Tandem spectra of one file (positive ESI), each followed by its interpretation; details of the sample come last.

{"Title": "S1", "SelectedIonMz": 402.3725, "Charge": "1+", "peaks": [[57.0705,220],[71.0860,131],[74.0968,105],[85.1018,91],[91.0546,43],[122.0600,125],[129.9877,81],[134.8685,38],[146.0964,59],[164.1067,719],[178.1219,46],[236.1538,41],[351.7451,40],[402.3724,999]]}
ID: Peaks explained: 164.1067 C10H14NO+, 71.0860 C5H11+, 57.0705 C4H9+. C27H48NO+; most likely C27H47NO as [M+H]+. No structure assigned. Estimated probability 0.94. It comes off at 405 s.

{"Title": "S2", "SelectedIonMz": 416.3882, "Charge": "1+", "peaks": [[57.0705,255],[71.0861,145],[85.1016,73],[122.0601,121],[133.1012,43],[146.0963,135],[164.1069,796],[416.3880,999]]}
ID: Main product ions: 164.1069 C10H14NO+, 71.0861 C5H11+, 57.0705 C4H9+. C28H50NO+; most likely C28H49NO as [M+H]+. No structure assigned. Estimated probability 0.94. It comes off at 422 s.

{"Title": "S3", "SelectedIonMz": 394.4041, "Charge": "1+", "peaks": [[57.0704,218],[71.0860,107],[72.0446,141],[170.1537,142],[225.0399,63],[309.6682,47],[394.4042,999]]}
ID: Fragment formulas: 170.1537 C10H20NO+, 72.0446 C3H6NO+, 71.0860 C5H11+, 57.0704 C4H9+. Ion formula C26H52NO+; adduct and structure open. Estimated probability 0.99. It comes off at 415 s.
Possible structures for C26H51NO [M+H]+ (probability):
  N-tricosylprop-2-enamide, C=CC(=O)NCCCCCCCCCCCCCCCCCCCCCCC, p=0.13
  something else, p=0.87

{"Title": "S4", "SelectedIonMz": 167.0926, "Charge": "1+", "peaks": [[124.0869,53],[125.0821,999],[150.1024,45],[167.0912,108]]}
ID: Assigned ions: 125.0821 C5H9N4+, 124.0869 C6H10N3+. C7H11N4O+; most likely C7H10N4O as [M+H]+. No structure assigned. Class: Organonitrogen compounds. Estimated probability 0.94. It comes off at 477 s.
Possible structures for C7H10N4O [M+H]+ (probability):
  CC(=O)Nc1nc(C)nc(C)n1 (in silico), p=0.06
  CC(=O)Nc1nnc(C)c(C)n1 (in silico), p=0.05
  N-[6-(methylamino)pyrimidin-4-yl]acetamide, CNc1cc(NC(C)=O)ncn1, p=0.04
  something else, p=0.85

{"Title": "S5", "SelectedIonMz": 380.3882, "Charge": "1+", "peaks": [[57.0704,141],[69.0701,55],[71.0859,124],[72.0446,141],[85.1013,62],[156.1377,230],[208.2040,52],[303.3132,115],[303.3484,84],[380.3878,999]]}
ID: Peaks explained: 156.1377 C9H18NO+, 72.0446 C3H6NO+. Ion formula C25H50NO+; adduct and structure open. Estimated probability 1.00. It comes off at 403 s.

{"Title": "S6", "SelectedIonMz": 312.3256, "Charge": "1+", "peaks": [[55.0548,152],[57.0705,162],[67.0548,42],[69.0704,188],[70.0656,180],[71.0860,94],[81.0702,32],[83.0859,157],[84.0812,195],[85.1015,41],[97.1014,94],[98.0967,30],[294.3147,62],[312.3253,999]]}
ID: C20H42NO+; most likely C20H41NO as [M+H]+. No structure assigned. Estimated probability 0.90. It comes off at 403 s.

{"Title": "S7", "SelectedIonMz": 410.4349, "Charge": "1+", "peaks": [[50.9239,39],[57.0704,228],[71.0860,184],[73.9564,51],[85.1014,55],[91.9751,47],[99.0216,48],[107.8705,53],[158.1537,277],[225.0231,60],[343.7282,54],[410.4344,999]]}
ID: Peaks explained: 158.1537 C9H20NO+, 57.0704 C4H9+. C27H56NO+; most likely C27H55NO as [M+H]+. No structure assigned. Estimated probability 0.93. It comes off at 443 s.
Possible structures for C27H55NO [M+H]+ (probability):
  N-octadecylnonanamide, CCCCCCCCCCCCCCCCCCNC(=O)CCCCCCCC, p=0.12
  something else, p=0.88

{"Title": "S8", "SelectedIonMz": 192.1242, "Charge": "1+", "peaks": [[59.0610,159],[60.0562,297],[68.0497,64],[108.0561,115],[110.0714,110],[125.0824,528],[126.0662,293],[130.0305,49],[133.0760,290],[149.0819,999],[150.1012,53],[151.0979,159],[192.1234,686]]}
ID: Assigned ions: 149.0819 C7H9N4+, 133.0760 C8H9N2+, 125.0824 C5H9N4+. Ion formula C9H14N5+; adduct and structure open. Estimated probability 0.93. It comes off at 482 s.

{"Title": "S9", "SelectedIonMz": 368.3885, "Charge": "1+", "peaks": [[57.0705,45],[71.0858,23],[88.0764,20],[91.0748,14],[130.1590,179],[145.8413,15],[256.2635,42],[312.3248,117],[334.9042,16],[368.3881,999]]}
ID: Peaks explained: 256.2635 C16H34NO+, 130.1590 C8H20N+, 71.0858 C5H11+, 57.0705 C4H9+. C24H50NO+; most likely C24H49NO as [M+H]+. No structure assigned. Class: Fatty Acyls. Estimated probability 0.97. It comes off at 414 s.
Possible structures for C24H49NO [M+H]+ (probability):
  N,N-dibutylhexadecanamide, CCCCCCCCCCCCCCCC(=O)N(CCCC)CCCC, p=0.50
  something else, p=0.50

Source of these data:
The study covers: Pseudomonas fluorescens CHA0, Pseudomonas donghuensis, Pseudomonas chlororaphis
MS platform: Q Exactive HF
Preparation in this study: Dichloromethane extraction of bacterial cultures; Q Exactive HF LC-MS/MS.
Extract: dichloromethane
Project: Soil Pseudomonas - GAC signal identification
